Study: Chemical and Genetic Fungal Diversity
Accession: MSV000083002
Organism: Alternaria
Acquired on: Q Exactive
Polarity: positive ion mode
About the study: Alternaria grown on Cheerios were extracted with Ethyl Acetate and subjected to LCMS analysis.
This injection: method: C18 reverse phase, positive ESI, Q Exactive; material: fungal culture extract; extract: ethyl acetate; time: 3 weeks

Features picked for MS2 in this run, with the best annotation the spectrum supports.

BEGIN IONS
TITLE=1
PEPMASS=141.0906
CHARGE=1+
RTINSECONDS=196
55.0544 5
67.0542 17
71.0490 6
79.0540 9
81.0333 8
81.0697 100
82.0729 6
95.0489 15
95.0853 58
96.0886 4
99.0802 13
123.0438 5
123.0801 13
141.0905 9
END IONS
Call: Composition C8H13O2+; not identified further.
Assigned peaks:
m/z 55.0544 C4H7+
m/z 67.0542 C5H7+
m/z 71.0490 C4H7O+
m/z 79.0540 C6H7+
m/z 81.0333 C5H5O+
m/z 81.0697 C6H9+
m/z 95.0489 C6H7O+
m/z 95.0853 C7H11+
m/z 99.0802 C6H11O+
m/z 123.0801 C8H11O+
m/z 141.0905 precursor

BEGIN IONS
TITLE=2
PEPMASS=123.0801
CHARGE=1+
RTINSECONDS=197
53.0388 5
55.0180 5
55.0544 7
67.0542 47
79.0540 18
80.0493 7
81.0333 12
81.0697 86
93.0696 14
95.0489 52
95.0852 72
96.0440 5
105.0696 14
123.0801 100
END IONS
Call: Composition C8H11O+; not identified further.
Assigned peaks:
m/z 53.0388 C4H5+
m/z 55.0180 C3H3O+
m/z 55.0544 C4H7+
m/z 67.0542 C5H7+
m/z 79.0540 C6H7+
m/z 81.0333 C5H5O+
m/z 81.0697 C6H9+
m/z 93.0696 C7H9+
m/z 95.0489 C6H7O+
m/z 95.0852 C7H11+
m/z 105.0696 C8H9+
m/z 123.0801 precursor

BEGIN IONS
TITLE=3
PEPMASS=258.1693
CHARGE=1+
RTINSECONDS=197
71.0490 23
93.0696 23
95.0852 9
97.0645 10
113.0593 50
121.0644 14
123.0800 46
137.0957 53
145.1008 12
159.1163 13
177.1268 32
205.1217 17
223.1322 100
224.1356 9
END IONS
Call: C13H24NO4+; most likely C13H20O4 as [M+NH4]+. No structure assigned.
Assigned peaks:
m/z 71.0490 C4H7O+
m/z 93.0696 C7H9+
m/z 95.0852 C7H11+
m/z 97.0645 C6H9O+
m/z 113.0593 C6H9O2+
m/z 121.0644 C8H9O+
m/z 123.0800 C8H11O+
m/z 137.0957 C9H13O+
m/z 145.1008 C11H13+
m/z 159.1163 C12H15+
m/z 177.1268 C12H17O+
m/z 205.1217 C13H17O2+
m/z 223.1322 C13H19O3+

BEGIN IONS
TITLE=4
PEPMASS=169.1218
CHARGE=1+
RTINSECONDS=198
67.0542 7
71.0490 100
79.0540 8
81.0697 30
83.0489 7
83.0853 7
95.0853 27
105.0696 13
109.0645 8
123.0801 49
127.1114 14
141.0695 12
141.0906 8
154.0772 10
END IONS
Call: Composition C10H17O2+; not identified further.
Assigned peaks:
m/z 67.0542 C5H7+
m/z 71.0490 C4H7O+
m/z 79.0540 C6H7+
m/z 81.0697 C6H9+
m/z 83.0489 C5H7O+
m/z 83.0853 C6H11+
m/z 95.0853 C7H11+
m/z 105.0696 C8H9+
m/z 109.0645 C7H9O+
m/z 123.0801 C8H11O+
m/z 127.1114 C8H15O+
m/z 141.0906 C8H13O2+

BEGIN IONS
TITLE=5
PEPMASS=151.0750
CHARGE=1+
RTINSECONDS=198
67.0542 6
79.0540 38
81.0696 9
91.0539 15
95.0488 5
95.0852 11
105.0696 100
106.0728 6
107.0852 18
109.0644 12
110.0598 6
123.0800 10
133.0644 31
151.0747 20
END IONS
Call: Composition C9H11O2+; not identified further.
Assigned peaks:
m/z 67.0542 C5H7+
m/z 79.0540 C6H7+
m/z 81.0696 C6H9+
m/z 91.0539 C7H7+
m/z 95.0488 C6H7O+
m/z 95.0852 C7H11+
m/z 105.0696 C8H9+
m/z 107.0852 C8H11+
m/z 109.0644 C7H9O+
m/z 123.0800 C8H11O+
m/z 133.0644 C9H9O+
m/z 151.0747 precursor

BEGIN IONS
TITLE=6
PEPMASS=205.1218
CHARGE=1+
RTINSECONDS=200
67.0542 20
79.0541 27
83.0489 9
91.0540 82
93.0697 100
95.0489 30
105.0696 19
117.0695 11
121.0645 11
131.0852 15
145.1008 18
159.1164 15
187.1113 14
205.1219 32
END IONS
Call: Composition C13H17O2+; not identified further. Possibly an in-source product of 3.
Assigned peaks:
m/z 67.0542 C5H7+
m/z 79.0541 C6H7+
m/z 83.0489 C5H7O+
m/z 91.0540 C7H7+
m/z 93.0697 C7H9+
m/z 95.0489 C6H7O+
m/z 105.0696 C8H9+
m/z 117.0695 C9H9+
m/z 121.0645 C8H9O+
m/z 131.0852 C10H11+
m/z 145.1008 C11H13+
m/z 159.1164 C12H15+
m/z 187.1113 C13H15O+
m/z 205.1219 precursor

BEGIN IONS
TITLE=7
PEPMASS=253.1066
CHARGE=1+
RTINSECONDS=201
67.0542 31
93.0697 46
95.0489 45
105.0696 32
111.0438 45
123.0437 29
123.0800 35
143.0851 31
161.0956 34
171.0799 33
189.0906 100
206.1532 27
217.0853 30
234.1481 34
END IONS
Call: C13H17O5+; most likely C13H16O5 as [M+H]+. No structure assigned.
Ranked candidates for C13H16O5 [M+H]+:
8-(3-hydroxy-5-oxocyclopenten-1-yl)-2-oxooct-7-enoic acid, O=C(O)C(=O)CCCCC=CC1=CC(O)CC1=O (6%)
CC=CCC1=CCC(C2=CC(=O)OC2O)OC1O (6%)
Roussoellide, C=C1OC(=O)C2(C(C=CC)C=CC(O)C2O)C1O (5%)
something else (83%)
Assigned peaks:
m/z 67.0542 C5H7+
m/z 93.0697 C7H9+
m/z 95.0489 C6H7O+
m/z 105.0696 C8H9+
m/z 111.0438 C6H7O2+
m/z 123.0437 C7H7O2+
m/z 123.0800 C8H11O+
m/z 143.0851 C11H11+
m/z 161.0956 C11H13O+
m/z 171.0799 C12H11O+
m/z 189.0906 C12H13O2+
m/z 217.0853 C13H13O3+

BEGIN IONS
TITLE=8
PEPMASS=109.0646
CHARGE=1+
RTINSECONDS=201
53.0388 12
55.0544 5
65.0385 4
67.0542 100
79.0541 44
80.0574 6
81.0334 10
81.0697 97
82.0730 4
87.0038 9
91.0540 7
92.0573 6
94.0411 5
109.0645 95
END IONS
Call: Composition C7H9O+; not identified further.
Assigned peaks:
m/z 53.0388 C4H5+
m/z 55.0544 C4H7+
m/z 65.0385 C5H5+
m/z 67.0542 C5H7+
m/z 79.0541 C6H7+
m/z 81.0334 C5H5O+
m/z 81.0697 C6H9+
m/z 91.0540 C7H7+
m/z 109.0645 precursor

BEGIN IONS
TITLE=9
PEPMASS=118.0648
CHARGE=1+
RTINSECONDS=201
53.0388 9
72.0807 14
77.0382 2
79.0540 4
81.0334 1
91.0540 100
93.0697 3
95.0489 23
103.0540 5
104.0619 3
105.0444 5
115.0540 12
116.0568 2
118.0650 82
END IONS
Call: Composition C8H8N+; not identified further.
Assigned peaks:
m/z 53.0388 C4H5+
m/z 91.0540 C7H7+
m/z 118.0650 precursor

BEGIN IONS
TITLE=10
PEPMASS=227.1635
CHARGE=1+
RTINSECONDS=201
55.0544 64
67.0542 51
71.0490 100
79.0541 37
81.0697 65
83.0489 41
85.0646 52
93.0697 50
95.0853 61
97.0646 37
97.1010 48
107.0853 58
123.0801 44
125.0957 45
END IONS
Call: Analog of FA 18:3;O; mass difference -68.0626, -C5H8. That gives C13H22O3 ([M+H]+). The formula is firmer than the structure.
Assigned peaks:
m/z 55.0544 C4H7+
m/z 67.0542 C5H7+
m/z 71.0490 C4H7O+
m/z 79.0541 C6H7+
m/z 81.0697 C6H9+
m/z 83.0489 C5H7O+
m/z 85.0646 C5H9O+
m/z 93.0697 C7H9+
m/z 95.0853 C7H11+
m/z 97.0646 C6H9O+
m/z 97.1010 C7H13+
m/z 107.0853 C8H11+
m/z 123.0801 C8H11O+
m/z 125.0957 C8H13O+

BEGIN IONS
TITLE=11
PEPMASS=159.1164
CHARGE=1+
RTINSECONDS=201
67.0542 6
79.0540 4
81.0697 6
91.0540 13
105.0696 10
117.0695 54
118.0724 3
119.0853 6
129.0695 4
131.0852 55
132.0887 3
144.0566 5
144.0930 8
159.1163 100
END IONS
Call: Composition C12H15+; not identified further.
Assigned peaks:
m/z 67.0542 C5H7+
m/z 79.0540 C6H7+
m/z 81.0697 C6H9+
m/z 91.0540 C7H7+
m/z 105.0696 C8H9+
m/z 117.0695 C9H9+
m/z 119.0853 C9H11+
m/z 129.0695 C10H9+
m/z 131.0852 C10H11+
m/z 144.0930 C11H12+•
m/z 159.1163 precursor

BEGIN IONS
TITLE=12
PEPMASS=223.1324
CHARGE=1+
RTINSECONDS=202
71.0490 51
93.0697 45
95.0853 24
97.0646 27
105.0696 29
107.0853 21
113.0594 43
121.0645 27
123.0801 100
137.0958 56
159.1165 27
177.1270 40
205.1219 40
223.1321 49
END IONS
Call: Composition C13H19O3+; not identified further.
Assigned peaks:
m/z 71.0490 C4H7O+
m/z 93.0697 C7H9+
m/z 95.0853 C7H11+
m/z 97.0646 C6H9O+
m/z 105.0696 C8H9+
m/z 107.0853 C8H11+
m/z 113.0594 C6H9O2+
m/z 121.0645 C8H9O+
m/z 123.0801 C8H11O+
m/z 137.0958 C9H13O+
m/z 159.1165 C12H15+
m/z 177.1270 C12H17O+
m/z 205.1219 C13H17O2+
m/z 223.1321 precursor

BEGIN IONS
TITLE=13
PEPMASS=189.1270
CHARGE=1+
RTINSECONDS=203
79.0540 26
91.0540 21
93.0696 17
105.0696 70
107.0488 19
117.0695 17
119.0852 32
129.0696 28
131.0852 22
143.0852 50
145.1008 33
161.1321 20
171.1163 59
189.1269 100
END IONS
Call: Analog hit: Dihydrojasmonic Acid | CCCCCC1C(=O)CCC1CC(=O)O | [M+H-2H2O]+ | delta +12.0000 | +C. That gives C13H17O+. The link is tentative.
Assigned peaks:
m/z 79.0540 C6H7+
m/z 91.0540 C7H7+
m/z 93.0696 C7H9+
m/z 105.0696 C8H9+
m/z 107.0488 C7H7O+
m/z 117.0695 C9H9+
m/z 119.0852 C9H11+
m/z 129.0696 C10H9+
m/z 131.0852 C10H11+
m/z 143.0852 C11H11+
m/z 145.1008 C11H13+
m/z 161.1321 C12H17+
m/z 171.1163 C13H15+
m/z 189.1269 precursor

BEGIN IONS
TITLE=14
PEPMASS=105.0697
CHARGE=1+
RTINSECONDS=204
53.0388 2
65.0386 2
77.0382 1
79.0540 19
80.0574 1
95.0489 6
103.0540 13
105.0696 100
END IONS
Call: Composition C8H9+; not identified further.
Assigned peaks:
m/z 53.0388 C4H5+
m/z 65.0386 C5H5+
m/z 79.0540 C6H7+
m/z 105.0696 precursor

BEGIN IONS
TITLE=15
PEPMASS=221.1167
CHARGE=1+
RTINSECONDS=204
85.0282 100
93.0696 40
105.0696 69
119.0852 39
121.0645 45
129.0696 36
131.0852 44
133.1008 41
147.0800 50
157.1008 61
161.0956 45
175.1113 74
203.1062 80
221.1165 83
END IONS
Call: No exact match. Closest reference: artemisinin, CC1CCC2C(C)C(=O)OC3OC4(C)CCC1C32OO4 ([M+H-H2O]+ 265.1434), shifted by -44.0262 (-C2H4O). That gives C13H17O3+. Treat the relationship as a lead only.
Assigned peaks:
m/z 93.0696 C7H9+
m/z 105.0696 C8H9+
m/z 119.0852 C9H11+
m/z 121.0645 C8H9O+
m/z 129.0696 C10H9+
m/z 131.0852 C10H11+
m/z 133.1008 C10H13+
m/z 147.0800 C10H11O+
m/z 157.1008 C12H13+
m/z 161.0956 C11H13O+
m/z 175.1113 C12H15O+
m/z 203.1062 C13H15O2+
m/z 221.1165 precursor

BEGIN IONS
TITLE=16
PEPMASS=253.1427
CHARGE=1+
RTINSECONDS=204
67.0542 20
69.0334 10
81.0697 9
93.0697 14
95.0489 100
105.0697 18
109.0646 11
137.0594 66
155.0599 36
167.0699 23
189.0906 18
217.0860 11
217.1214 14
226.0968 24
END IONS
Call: C14H21O4+; most likely C14H20O4 as [M+H]+. No structure assigned.
Ranked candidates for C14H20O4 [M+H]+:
CC=CC=CC(=O)CCC1(C)OC(=O)C(C)C1O (in silico) (12%)
something else (88%)
Assigned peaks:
m/z 67.0542 C5H7+
m/z 69.0334 C4H5O+
m/z 81.0697 C6H9+
m/z 93.0697 C7H9+
m/z 95.0489 C6H7O+
m/z 105.0697 C8H9+
m/z 109.0646 C7H9O+
m/z 137.0594 C8H9O2+
m/z 167.0699 C9H11O3+
m/z 189.0906 C12H13O2+
m/z 217.1214 C14H17O2+

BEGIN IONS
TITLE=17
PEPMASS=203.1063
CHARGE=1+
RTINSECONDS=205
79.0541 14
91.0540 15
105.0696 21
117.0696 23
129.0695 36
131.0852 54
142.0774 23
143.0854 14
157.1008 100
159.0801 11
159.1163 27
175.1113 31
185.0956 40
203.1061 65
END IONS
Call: Composition C13H15O2+; not identified further.
Assigned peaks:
m/z 79.0541 C6H7+
m/z 91.0540 C7H7+
m/z 105.0696 C8H9+
m/z 117.0696 C9H9+
m/z 129.0695 C10H9+
m/z 131.0852 C10H11+
m/z 142.0774 C11H10+•
m/z 143.0854 C11H11+
m/z 157.1008 C12H13+
m/z 159.0801 C11H11O+
m/z 159.1163 C12H15+
m/z 175.1113 C12H15O+
m/z 185.0956 C13H13O+
m/z 203.1061 precursor

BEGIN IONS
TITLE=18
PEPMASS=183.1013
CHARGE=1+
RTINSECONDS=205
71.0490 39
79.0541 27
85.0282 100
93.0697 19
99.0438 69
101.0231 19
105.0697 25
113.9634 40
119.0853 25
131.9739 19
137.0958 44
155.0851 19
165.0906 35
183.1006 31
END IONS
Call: Composition C10H15O3+; not identified further.
Assigned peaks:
m/z 71.0490 C4H7O+
m/z 79.0541 C6H7+
m/z 85.0282 C4H5O2+
m/z 93.0697 C7H9+
m/z 99.0438 C5H7O2+
m/z 101.0231 C4H5O3+
m/z 105.0697 C8H9+
m/z 119.0853 C9H11+
m/z 137.0958 C9H13O+
m/z 165.0906 C10H13O2+
m/z 183.1006 precursor

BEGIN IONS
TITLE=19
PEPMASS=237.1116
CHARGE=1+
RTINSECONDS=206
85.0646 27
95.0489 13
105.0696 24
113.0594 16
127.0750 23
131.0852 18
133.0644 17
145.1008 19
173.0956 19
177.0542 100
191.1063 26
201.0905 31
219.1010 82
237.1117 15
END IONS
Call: Composition C13H17O4+; not identified further.
Assigned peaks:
m/z 85.0646 C5H9O+
m/z 95.0489 C6H7O+
m/z 105.0696 C8H9+
m/z 113.0594 C6H9O2+
m/z 127.0750 C7H11O2+
m/z 131.0852 C10H11+
m/z 133.0644 C9H9O+
m/z 145.1008 C11H13+
m/z 173.0956 C12H13O+
m/z 177.0542 C10H9O3+
m/z 191.1063 C12H15O2+
m/z 201.0905 C13H13O2+
m/z 219.1010 C13H15O3+
m/z 237.1117 precursor

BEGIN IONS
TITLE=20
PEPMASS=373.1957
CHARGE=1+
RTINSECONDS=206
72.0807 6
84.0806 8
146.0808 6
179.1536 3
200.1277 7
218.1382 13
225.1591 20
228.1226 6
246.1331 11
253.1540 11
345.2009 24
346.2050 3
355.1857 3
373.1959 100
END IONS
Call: C17H29N2O7+; most likely C17H28N2O7 as [M+H]+. No structure assigned.
Assigned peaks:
m/z 72.0807 C4H10N+
m/z 84.0806 C5H10N+
m/z 146.0808 C6H12NO3+
m/z 179.1536 C11H19N2+
m/z 200.1277 C10H18NO3+
m/z 218.1382 C10H20NO4+
m/z 225.1591 C12H21N2O2+
m/z 228.1226 C11H18NO4+
m/z 246.1331 C11H20NO5+
m/z 253.1540 C13H21N2O3+
m/z 345.2009 C16H29N2O6+
m/z 355.1857 C17H27N2O6+
m/z 373.1959 precursor
